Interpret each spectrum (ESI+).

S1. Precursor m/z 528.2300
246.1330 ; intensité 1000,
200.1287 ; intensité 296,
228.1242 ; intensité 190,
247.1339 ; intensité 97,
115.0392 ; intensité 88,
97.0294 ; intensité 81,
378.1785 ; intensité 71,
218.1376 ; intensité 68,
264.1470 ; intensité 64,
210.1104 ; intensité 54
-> The ion is C21H38NO14+. Eluted at 0.9 min.
Peak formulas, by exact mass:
246.1330: C11H20NO5+
228.1242: C11H18NO4+
218.1376: C10H20NO4+
200.1287: C10H18NO3+
115.0392: C5H7O3+

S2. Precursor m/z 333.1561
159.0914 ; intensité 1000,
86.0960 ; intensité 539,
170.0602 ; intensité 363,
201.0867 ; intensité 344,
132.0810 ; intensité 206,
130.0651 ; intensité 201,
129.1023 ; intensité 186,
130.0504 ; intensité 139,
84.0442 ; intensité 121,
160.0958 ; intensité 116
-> C16H21N4O4+; most likely C16H20N4O4 as [M+H]+. No structure assigned. Likely class: Carboxylic acids and derivatives. Eluted at 1.5 min.
Peak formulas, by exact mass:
201.0867: C8H13N2O4+ (C8H8N2 lost)
170.0602: C11H8NO+ (C5H13N3O3 lost)
159.0914: C10H11N2+ (C6H10N2O4 lost)
132.0810: C9H10N+
130.0651: C9H8N+
130.0504: C5H8NO3+
129.1023: C6H13N2O+
86.0960: C5H12N+
84.0442: C4H6NO+
Structure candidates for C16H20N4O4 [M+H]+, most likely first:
0.54 tryptophylglutamine, NC(=O)CCC(NC(=O)C(N)Cc1c[nH]c2ccccc12)C(=O)O
0.03 Tryptophyl-Gamma-glutamate, NC(CCC(=O)NC(=O)C(N)Cc1c[nH]c2ccccc12)C(=O)O
0.43 other

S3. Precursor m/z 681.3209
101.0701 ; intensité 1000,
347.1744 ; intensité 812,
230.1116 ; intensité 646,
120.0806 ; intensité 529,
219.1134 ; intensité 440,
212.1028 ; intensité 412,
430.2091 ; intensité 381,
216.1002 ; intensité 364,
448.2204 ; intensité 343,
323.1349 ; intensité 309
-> C29H45N8O11+; most likely C29H44N8O11 as [M+H]+. No structure assigned. Likely class: Polypeptides. Eluted at 1.5 min.
Peak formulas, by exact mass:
230.1116: C7H14N6O3+•
219.1134: C12H15N2O2+
212.1028: C9H14N3O3+
120.0806: C8H10N+
101.0701: C4H9N2O+
Structure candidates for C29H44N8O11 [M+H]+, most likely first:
0.19 CC(NC(=O)C(N)Cc1ccccc1)C(=O)NC(CCC(N)=O)C(=O)NC(C(=O)NC(CCC(N)=O)C(=O)NC(CO)C(=O)O)C(C)O (in silico)
0.81 other

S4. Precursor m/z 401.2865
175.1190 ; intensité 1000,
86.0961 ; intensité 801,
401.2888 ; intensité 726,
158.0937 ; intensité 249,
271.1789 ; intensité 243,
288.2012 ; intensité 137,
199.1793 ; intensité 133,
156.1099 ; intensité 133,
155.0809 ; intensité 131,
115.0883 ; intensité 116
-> [M+H]+ of C18H36N6O4. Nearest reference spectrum IIR, CCC(C)C(N)C(=O)NC(C(=O)NC(CCCN=C(N)N)C(=O)O)C(C)CC; the fit is partial, so an isomer is as likely. Belongs to Organic Polymers / Polypeptides. Eluted at 1.5 min.
Peak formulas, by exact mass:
401.2888: C18H37N6O4+ (precursor)
288.2012: C12H26N5O3+ (C6H11NO lost)
175.1190: C6H15N4O2+
86.0961: C5H12N+

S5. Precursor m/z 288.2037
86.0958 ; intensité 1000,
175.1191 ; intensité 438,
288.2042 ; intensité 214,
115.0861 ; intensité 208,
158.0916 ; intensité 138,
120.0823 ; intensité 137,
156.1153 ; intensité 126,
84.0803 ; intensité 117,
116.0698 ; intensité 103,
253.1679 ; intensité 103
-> C12H26N5O3+; most likely C12H25N5O3 as [M+H]+. No structure assigned. Likely class: Carboxylic acids and derivatives. Eluted at 1.4 min.
Peak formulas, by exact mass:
288.2042: C12H26N5O3+ (precursor)
175.1191: C6H15N4O2+ (C6H11NO lost)
158.0916: C6H12N3O2+ (C6H14N2O lost)
116.0698: C5H10NO2+ (C7H16N4O lost)
115.0861: C5H11N2O+ (C7H15N3O2 lost)
86.0958: C5H12N+
84.0803: C5H10N+
Structure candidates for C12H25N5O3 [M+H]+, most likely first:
0.39 LR dipeptide, CC(C)CC(N)C(=O)NC(CCCN=C(N)N)C(=O)O
0.28 isoleucylarginine, CCC(C)C(N)C(=O)NC(CCCN=C(N)N)C(=O)O
0.33 other

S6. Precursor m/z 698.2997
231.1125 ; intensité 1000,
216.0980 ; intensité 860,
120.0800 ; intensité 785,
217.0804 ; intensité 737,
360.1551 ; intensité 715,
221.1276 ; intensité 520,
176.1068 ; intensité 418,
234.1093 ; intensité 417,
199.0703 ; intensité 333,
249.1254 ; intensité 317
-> C29H44N7O13+; most likely C29H43N7O13 as [M+H]+. No structure assigned. Likely class: Carboxylic acids and derivatives. Eluted at 1.4 min.
Peak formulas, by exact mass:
249.1254: C16H15N3+•
231.1125: C13H15N2O2+
221.1276: C12H17N2O2+
217.0804: C6H11N5O4+•
176.1068: C11H14NO+
120.0800: C8H10N+
Structure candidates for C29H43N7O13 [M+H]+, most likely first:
0.17 CC(O)C(NC(=O)C(N)Cc1ccccc1)C(=O)NC(CCC(=O)O)C(=O)NC(CO)C(=O)NC(CCC(N)=O)C(=O)NC(CO)C(=O)O (in silico)
0.83 other

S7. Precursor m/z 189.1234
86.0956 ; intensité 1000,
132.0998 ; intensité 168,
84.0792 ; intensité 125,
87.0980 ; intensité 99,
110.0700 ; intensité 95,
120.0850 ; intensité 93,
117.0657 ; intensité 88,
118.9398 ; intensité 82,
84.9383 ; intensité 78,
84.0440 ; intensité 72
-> C8H17N2O3+; most likely C8H16N2O3 as [M+H]+. No structure assigned. Likely class: Carboxylic acids and derivatives. Eluted at 1.1 min.
Peak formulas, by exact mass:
117.0657: C4H9N2O2+ (C4H8O lost)
86.0956: C5H12N+ (C3H5NO3 lost)
84.0440: C4H6NO+ (C4H11NO2 lost)

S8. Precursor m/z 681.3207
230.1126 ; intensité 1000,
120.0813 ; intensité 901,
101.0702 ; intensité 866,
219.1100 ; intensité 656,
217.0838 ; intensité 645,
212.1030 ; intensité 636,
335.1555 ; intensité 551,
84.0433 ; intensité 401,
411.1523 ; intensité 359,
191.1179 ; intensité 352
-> C29H45N8O11+; most likely C29H44N8O11 as [M+H]+. No structure assigned. Likely class: Polypeptides. Eluted at 1.4 min.
Peak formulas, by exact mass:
230.1126: C9H16N3O4+
217.0838: C9H9N6O+
212.1030: C9H14N3O3+
191.1179: C11H15N2O+
120.0813: C8H10N+
101.0702: C4H9N2O+
Structure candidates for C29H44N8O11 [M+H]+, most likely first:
0.19 CC(NC(=O)C(N)Cc1ccccc1)C(=O)NC(CCC(N)=O)C(=O)NC(C(=O)NC(CCC(N)=O)C(=O)NC(CO)C(=O)O)C(C)O (in silico)
0.81 other

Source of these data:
Species: Enterococcus faecalis
MS platform: maXis
Extract: methanol
Time: 72 h anaerobic incubation
Material: bacterial culture
Medium: fecal culture medium with bile salts
Method: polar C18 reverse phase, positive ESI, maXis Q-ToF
Strain: Enterococcus faecalis ERV103
Dataset: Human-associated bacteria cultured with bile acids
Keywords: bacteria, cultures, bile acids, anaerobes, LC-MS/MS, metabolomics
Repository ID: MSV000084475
